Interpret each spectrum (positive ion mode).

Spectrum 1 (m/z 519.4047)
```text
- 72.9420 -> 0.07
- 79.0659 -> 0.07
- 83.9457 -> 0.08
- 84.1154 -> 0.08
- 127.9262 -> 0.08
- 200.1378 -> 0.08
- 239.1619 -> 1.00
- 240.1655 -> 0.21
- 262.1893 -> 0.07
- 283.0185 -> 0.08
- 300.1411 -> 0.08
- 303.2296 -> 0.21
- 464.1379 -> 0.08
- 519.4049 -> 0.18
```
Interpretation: Not annotated. Observed at 7.6 min.

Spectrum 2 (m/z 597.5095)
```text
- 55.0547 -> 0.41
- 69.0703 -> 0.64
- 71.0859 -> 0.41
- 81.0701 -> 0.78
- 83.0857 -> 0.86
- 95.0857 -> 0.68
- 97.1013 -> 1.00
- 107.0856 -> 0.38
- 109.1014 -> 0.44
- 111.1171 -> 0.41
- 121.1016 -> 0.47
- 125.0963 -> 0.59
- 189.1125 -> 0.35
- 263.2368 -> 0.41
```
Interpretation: Ion formula C36H69O6+; adduct and structure open. Likely class: Fatty Acyls. Confidence 0.92. Observed at 7.6 min.
Annotated peaks: 55.0547: C4H7+; 69.0703: C5H9+; 71.0859: C5H11+; 81.0701: C6H9+; 83.0857: C6H11+; 95.0857: C7H11+; 97.1013: C7H13+; 107.0856: C8H11+; 109.1014: C8H13+; 111.1171: C8H15+; 121.1016: C9H13+; 125.0963: C8H13O+; 189.1125: C9H17O4+; 263.2368: C18H31O+

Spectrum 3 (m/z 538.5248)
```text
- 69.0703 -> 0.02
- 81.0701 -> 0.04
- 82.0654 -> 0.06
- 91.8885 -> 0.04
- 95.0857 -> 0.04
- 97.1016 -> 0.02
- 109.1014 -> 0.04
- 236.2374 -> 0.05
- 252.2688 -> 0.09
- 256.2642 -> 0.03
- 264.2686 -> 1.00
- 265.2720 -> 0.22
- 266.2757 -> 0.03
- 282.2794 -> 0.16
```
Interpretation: No annotation. Observed at 8.0 min.

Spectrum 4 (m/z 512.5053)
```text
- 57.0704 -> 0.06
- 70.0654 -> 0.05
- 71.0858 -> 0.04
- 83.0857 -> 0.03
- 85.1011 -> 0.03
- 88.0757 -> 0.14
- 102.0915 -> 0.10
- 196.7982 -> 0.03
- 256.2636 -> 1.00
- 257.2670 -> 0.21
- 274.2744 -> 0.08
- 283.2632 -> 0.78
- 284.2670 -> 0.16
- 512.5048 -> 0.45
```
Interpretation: Ion formula C32H66NO3+; adduct and structure open. Confidence 0.99. Observed at 8.0 min.
Annotated peaks: 57.0704: C4H9+; 70.0654: C4H8N+; 71.0858: C5H11+; 88.0757: C4H10NO+; 102.0915: C5H12NO+; 256.2636: C16H34NO+; 274.2744: C16H36NO2+; 283.2632: C18H35O2+; 512.5048: precursor

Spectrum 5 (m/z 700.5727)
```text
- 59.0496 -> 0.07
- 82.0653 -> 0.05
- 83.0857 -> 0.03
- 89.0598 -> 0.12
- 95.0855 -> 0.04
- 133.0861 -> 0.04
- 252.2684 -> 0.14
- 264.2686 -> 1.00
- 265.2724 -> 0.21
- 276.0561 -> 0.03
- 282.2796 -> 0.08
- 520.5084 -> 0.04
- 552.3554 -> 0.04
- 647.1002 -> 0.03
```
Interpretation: [M+H]+ of HexCer 18:1;O2/16:0, C40H77NO8 (rule-based lipid annotation). Observed at 8.1 min.
Annotated peaks: 59.0496: C3H7O+; 82.0653: C5H8N+; 252.2684: C17H34N+; 264.2686: C18H34N+; 282.2796: C18H36NO+

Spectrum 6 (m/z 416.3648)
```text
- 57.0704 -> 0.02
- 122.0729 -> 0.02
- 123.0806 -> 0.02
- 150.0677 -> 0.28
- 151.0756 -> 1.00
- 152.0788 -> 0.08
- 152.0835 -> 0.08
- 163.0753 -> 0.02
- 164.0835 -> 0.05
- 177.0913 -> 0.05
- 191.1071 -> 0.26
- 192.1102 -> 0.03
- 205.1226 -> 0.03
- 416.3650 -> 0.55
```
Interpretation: No confident match or formula. Observed at 8.1 min.

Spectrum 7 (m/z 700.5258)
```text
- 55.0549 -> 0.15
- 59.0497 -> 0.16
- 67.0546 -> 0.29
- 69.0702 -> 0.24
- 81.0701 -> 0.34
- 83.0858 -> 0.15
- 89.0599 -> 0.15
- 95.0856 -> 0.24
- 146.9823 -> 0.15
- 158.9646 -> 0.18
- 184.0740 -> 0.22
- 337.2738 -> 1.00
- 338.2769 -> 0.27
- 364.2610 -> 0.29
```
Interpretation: Ion formula C39H75NO7P+; adduct and structure open. Likely class: Glycerophospholipids. Confidence 1.00. Observed at 8.3 min.
Annotated peaks: 55.0549: C4H7+; 59.0497: C3H7O+; 67.0546: C5H7+; 69.0702: C5H9+; 81.0701: C6H9+; 83.0858: C6H11+; 95.0856: C7H11+; 184.0740: C5H15NO4P+; 337.2738: C21H37O3+; 364.2610: C18H39NO4P+

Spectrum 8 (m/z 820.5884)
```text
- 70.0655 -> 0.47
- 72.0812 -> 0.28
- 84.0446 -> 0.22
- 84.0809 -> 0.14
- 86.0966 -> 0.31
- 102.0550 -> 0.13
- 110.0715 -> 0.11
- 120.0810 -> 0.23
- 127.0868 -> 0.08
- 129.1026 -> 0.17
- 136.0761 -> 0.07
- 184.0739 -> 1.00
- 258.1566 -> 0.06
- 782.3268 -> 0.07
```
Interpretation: Precursor ion composition C47H83NO8P+; no structure assigned. Observed at 8.5 min.
Annotated peaks: 70.0655: C4H8N+; 72.0812: C4H10N+; 84.0446: C4H6NO+; 84.0809: C5H10N+; 86.0966: C5H12N+; 102.0550: C4H8NO2+; 120.0810: C8H10N+; 136.0761: C8H10NO+; 184.0739: C5H15NO4P+

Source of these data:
Organism or sample type: Homo sapiens
Acquired on: Q Exactive
Study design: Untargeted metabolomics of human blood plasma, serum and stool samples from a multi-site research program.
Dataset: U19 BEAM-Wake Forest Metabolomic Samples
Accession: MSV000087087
